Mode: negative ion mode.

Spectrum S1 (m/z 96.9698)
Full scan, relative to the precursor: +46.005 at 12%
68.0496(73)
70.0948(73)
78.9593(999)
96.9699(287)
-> Ion formula H2O4P-; adduct and structure open. Possibly formed in the source. Estimated probability 0.98. tR 16.3 min. CE 77.
Assigned peaks: 96.9699 = H2O4P- precursor | 78.9593 = O3P- (H2O lost)

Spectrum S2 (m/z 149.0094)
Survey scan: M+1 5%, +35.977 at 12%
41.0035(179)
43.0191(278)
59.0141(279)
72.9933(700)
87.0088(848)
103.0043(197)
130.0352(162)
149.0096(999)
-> C4H6O6, seen as [M-H]-. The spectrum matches Tartaric acid, O=C(O)C(O)C(O)C(=O)O (MSI level 2). Class: Organic oxygen compounds > Organooxygen compounds. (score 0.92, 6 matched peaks). tR 14.0 min. CE 77.
Assigned peaks: 149.0096 = C4H5O6- precursor | 103.0043 = C3H3O4- (CH2O2 lost) | 87.0088 = C3H3O3- (CH2O3 lost) | 72.9933 = C2HO3- (C2H4O3 lost) | 59.0141 = C2H3O2- acetate or sugar cross-ring ion | 43.0191 = C2H3O- | 41.0035 = C2HO-

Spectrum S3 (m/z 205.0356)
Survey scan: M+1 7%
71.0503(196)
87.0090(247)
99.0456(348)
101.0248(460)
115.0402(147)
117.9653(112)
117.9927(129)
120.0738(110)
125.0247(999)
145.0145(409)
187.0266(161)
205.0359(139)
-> Ion formula C7H9O7-; adduct and structure open. Likely class: Carboxylic acids and derivatives. Estimated probability 1.00. tR 15.1 min. CE 77.
Assigned peaks: 205.0359 = C7H9O7- precursor | 145.0145 = C5H5O5- (C2H4O2 lost) | 125.0247 = C6H5O3- (CH4O4 lost) | 115.0402 = C5H7O3- (C2H2O4 lost) | 101.0248 = C4H5O3- | 99.0456 = C5H7O2- | 87.0090 = C3H3O3- | 71.0503 = C4H7O-

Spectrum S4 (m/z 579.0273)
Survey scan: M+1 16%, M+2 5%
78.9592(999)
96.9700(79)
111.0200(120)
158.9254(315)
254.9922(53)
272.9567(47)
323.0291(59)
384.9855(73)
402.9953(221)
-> [M-H]-, C15H22N2O18P2, O=C(O)C1OC(OP(=O)(O)OP(=O)(O)OCC2OC(n3ccc(O)nc3=O)C(O)C2O)C(O)C(O)C1O, Uridine 5'-diphosphoglucuronic acid [level 2] No standard was run, so an isomer is possible. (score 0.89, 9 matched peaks). tR 14.8 min. CE 77.
Assigned peaks: 402.9953 = C9H13N2O12P2- | 323.0291 = C9H12N2O9P- | 254.9922 = C6H8O9P- | 111.0200 = C4H3N2O2- | 96.9700 = H2O4P- | 78.9592 = O3P-

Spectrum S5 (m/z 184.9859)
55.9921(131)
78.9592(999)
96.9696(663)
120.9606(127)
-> Likely formula C3H7O7P ([M-H]-, ion C3H6O7P-). Estimated probability 0.97. tR 14.3 min. CE 77.
Assigned peaks: 96.9696 = H2O4P- (C3H4O3 lost) | 78.9592 = O3P-
Structure candidates for C3H7O7P [M-H]-, most likely first: 3-phosphoglyceric acid, O=C(O)C(O)COP(=O)(O)O, p=0.10 | 2-phosphoglyceric acid, O=C(O)C(CO)OP(=O)(O)O, p=0.10 | not listed, p=0.80

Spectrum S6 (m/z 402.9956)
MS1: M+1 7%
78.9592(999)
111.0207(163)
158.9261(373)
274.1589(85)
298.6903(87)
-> [M-H]- of C9H14N2O12P2: Uridine 5'-diphosphate, O=c1ccn(C2OC(COP(=O)(O)OP(=O)(O)O)C(O)C2O)c(=O)[nH]1, or an isomer much like it. Estimated probability 0.96. tR 14.8 min. CE 77.
Assigned peaks: 111.0207 = C4H3N2O2- | 78.9592 = O3P-
Structure candidates for C9H14N2O12P2 [M-H]-, most likely first: Uridine 5'-diphosphate, O=c1ccn(C2OC(COP(=O)(O)OP(=O)(O)O)C(O)C2O)c(=O)[nH]1, p=0.44 | not listed, p=0.56

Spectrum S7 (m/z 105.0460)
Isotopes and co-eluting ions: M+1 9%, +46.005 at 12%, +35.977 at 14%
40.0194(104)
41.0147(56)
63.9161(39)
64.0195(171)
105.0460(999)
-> Ion formula C6H5N2-; adduct and structure open. Estimated probability 0.98. tR 19.2 min. CE 77.
Assigned peaks: 105.0460 = C6H5N2- precursor | 64.0195 = C4H2N- (C2H3N lost) | 40.0194 = C2H2N- (C4H3N lost)

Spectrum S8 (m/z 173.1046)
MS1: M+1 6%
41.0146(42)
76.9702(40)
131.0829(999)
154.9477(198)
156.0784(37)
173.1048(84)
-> Ion formula C6H13N4O2-; adduct and structure open. Likely class: Carboxylic acids and derivatives. Estimated probability 1.00. tR 14.2 min. CE 77.
Assigned peaks: 173.1048 = C6H13N4O2- precursor | 131.0829 = C5H11N2O2- (CH2N2 lost)

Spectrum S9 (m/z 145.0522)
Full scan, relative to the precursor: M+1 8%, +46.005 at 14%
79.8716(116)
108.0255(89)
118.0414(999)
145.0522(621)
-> Likely formula C7H6N4 ([M-H]-, ion C7H5N4-). Estimated probability 0.92. tR 18.8 min. CE 77.
Assigned peaks: 145.0522 = C7H5N4- precursor | 118.0414 = C6H4N3- (HCN lost)

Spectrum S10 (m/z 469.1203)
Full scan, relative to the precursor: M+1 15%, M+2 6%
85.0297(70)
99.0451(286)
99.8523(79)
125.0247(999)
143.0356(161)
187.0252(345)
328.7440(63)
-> Ion formula probably C17H25O15-. Likely class: Organooxygen compounds. Estimated probability 0.81. tR 14.0 min. CE 77.
Assigned peaks: 187.0252 = C7H7O6- | 143.0356 = C6H7O4- | 125.0247 = C6H5O3- | 99.0451 = C5H7O2- | 85.0297 = C4H5O2-

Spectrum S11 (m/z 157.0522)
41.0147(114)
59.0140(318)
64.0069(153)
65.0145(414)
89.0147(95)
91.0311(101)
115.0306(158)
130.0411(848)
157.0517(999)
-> Likely formula C8H6N4 ([M-H]-, ion C8H5N4-). Estimated probability 0.96. tR 19.4 min. CE 77.
Assigned peaks: 157.0517 = C8H5N4- precursor | 130.0411 = C7H4N3- (HCN lost) | 91.0311 = C5H3N2- (C3H2N2 lost) | 65.0145 = C3HN2- (C5H4N2 lost) | 64.0069 = C3N2-•
Structure candidates for C8H6N4 [M-H]-, most likely first: [3-(cyanoamino)phenyl]cyanamide, N#CNc1cccc(NC#N)c1, p=0.26 | 1H-benzimidazol-2-ylcyanamide, N#CNc1nc2ccccc2[nH]1, p=0.11 | 2-amino-3H-benzimidazole-5-carbonitrile, N#Cc1ccc2nc(N)[nH]c2c1, p=0.04 | [2-(cyanoamino)phenyl]cyanamide, N#CNc1ccccc1NC#N, p=0.04 | not listed, p=0.55

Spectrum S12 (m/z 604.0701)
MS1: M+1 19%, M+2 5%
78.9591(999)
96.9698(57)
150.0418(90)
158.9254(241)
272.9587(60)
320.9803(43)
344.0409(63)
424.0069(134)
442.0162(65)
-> Neutral formula C16H25N5O16P2 ([M-H]-); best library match Guanosine diphosphate mannose, SMILES N=c1nc(O)c2ncn(C3OC(COP(=O)(O)OP(=O)(O)OC4OC(CO)C(O)C(O)C4O)C(O)C3O)c2[nH]1. Stereochemistry is not determined. Class: Nucleosides, nucleotides, and analogues / Purine nucleotides. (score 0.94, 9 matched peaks). tR 14.2 min. CE 77.
Assigned peaks: 424.0069 = C10H12N5O10P2- | 344.0409 = C10H11N5O7P- | 96.9698 = H2O4P- | 78.9591 = O3P-

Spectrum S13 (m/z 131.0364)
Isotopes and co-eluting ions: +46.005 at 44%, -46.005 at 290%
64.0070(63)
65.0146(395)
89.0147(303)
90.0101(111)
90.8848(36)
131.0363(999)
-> Ion formula C6H3N4-; adduct and structure open. Likely class: Organonitrogen compounds. Estimated probability 1.00. tR 19.6 min. CE 77.
Assigned peaks: 131.0363 = C6H3N4- precursor | 90.0101 = C4N3- (C2H3N lost) | 65.0146 = C3HN2- (C3H2N2 lost) | 64.0070 = C3N2-•

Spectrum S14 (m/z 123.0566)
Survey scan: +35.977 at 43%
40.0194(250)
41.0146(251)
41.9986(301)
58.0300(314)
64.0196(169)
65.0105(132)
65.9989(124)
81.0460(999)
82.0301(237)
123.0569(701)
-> Likely formula C6H8N2O ([M-H]-, ion C6H7N2O-). Estimated probability 0.99. tR 19.9 min. CE 77.
Assigned peaks: 123.0569 = C6H7N2O- precursor | 82.0301 = C4H4NO- (C2H3N lost) | 81.0460 = C4H5N2- (C2H2O lost) | 65.9989 = C3NO- (C3H7N lost) | 64.0196 = C4H2N- (C2H5NO lost) | 58.0300 = C2H4NO- (C4H3N lost) | 41.9986 = CNO- (C5H7N lost) | 40.0194 = C2H2N- (C4H5NO lost)
Structure candidates for C6H8N2O [M-H]-, most likely first: 2-methyl-4-methylidene-1H-pyrimidin-6-one, C=C1CC(=O)NC(C)=N1, p=0.15 | N-[(E)-1-cyanoprop-1-en-2-yl]acetamide, CC(=O)NC(C)=CC#N, p=0.15 | N-(2H-pyrrol-5-yl)acetamide, CC(=O)NC1=NCC=C1, p=0.15 | not listed, p=0.55

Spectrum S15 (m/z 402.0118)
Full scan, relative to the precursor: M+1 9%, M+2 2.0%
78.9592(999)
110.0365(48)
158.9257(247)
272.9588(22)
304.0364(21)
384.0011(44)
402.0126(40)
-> Putatively Cytidine 5'-diphosphate (C9H15N3O11P2, [M-H]-): O(CC1OC(n2ccc(=N)nc2O)C(O)C1O)P(=O)(O)OP(=O)(O)O. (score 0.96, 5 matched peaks). tR 14.1 min. CE 77.
Assigned peaks: 402.0126 = C9H14N3O11P2- precursor | 110.0365 = C4H4N3O- (*n1ccc(=N)nc1O) | 78.9592 = O3P- metaphosphate

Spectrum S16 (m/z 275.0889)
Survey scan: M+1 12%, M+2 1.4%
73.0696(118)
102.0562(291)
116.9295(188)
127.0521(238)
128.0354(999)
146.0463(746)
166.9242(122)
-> Ion formula C10H15N2O7-; adduct and structure open. Likely class: Carboxylic acids and derivatives. Estimated probability 1.00. tR 14.1 min. CE 77.
Assigned peaks: 146.0463 = C5H8NO4- | 128.0354 = C5H6NO3- | 127.0521 = C5H7N2O2- | 102.0562 = C4H8NO2-

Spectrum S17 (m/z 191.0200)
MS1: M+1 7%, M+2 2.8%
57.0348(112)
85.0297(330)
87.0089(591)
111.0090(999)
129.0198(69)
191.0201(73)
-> C6H8O7, seen as [M-H]-. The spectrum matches Citric acid, O=C(O)CC(O)(CC(=O)O)C(=O)O (MSI level 2). Stereochemistry is not determined. Compound class: Organic acids and derivatives / Carboxylic acids and derivatives. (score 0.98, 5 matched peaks). tR 15.1 min. CE 77.
Assigned peaks: 191.0201 = C6H7O7- precursor | 129.0198 = C5H5O4- (CH2O3 lost) | 111.0090 = C5H3O3- (CH4O4 lost) | 87.0089 = C3H3O3- | 85.0297 = C4H5O2- | 57.0348 = C3H5O-

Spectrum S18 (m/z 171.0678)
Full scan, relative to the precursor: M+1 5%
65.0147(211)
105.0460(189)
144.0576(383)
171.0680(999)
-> Ion formula C9H7N4-; adduct and structure open. Estimated probability 1.00. tR 19.0 min. CE 77.
Assigned peaks: 171.0680 = C9H7N4- precursor | 144.0576 = C8H6N3- (HCN lost) | 105.0460 = C6H5N2- (C3H2N2 lost) | 65.0147 = C3HN2-

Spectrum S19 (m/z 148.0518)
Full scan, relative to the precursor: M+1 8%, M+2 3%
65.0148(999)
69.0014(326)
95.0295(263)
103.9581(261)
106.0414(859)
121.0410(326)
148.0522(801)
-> Likely formula C7H7N3O ([M-H]-, ion C7H6N3O-). Estimated probability 0.92. tR 19.1 min. CE 77.
Assigned peaks: 148.0522 = C7H6N3O- precursor | 121.0410 = C6H5N2O- (HCN lost) | 106.0414 = C5H4N3- (C2H2O lost) | 65.0148 = C3HN2- (C4H5NO lost)
Structure candidates for C7H7N3O [M-H]-, most likely first: 5-methyl-1H-pyrazolo[1,5-a]pyrimidin-7-one, Cc1cc(=O)n2[nH]ccc2n1, p=0.10 | 4-amino-6-methyl-2-oxo-1H-pyridine-3-carbonitrile, Cc1cc(N)c(C#N)c(=O)[nH]1, p=0.03 | not listed, p=0.87

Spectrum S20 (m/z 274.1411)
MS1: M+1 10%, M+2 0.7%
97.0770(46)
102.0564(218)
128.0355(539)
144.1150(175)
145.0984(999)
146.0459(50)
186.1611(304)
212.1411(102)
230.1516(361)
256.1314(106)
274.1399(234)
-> Ion formula C11H20N3O5-; adduct and structure open. Likely class: Carboxylic acids and derivatives. Estimated probability 1.00. tR 13.9 min. CE 77.
Assigned peaks: 274.1399 = C11H20N3O5- precursor | 256.1314 = C11H18N3O4- (H2O lost) | 230.1516 = C10H20N3O3- (CO2 lost) | 212.1411 = C10H18N3O2- (CH2O3 lost) | 186.1611 = C9H20N3O- (C2O4 lost) | 146.0459 = C5H8NO4- | 145.0984 = C6H13N2O2- | 144.1150 = C6H14N3O- | 128.0355 = C5H6NO3- | 102.0564 = C4H8NO2- | 97.0770 = C5H9N2-

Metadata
Sample origin: Escherichia coli
MS platform: Thermo Orbitrap Exploris 240
Sample metadata: strain: clinical isolate; time: 4 h; dose: 4x MIC; material: bacterial cell pellet
Dataset: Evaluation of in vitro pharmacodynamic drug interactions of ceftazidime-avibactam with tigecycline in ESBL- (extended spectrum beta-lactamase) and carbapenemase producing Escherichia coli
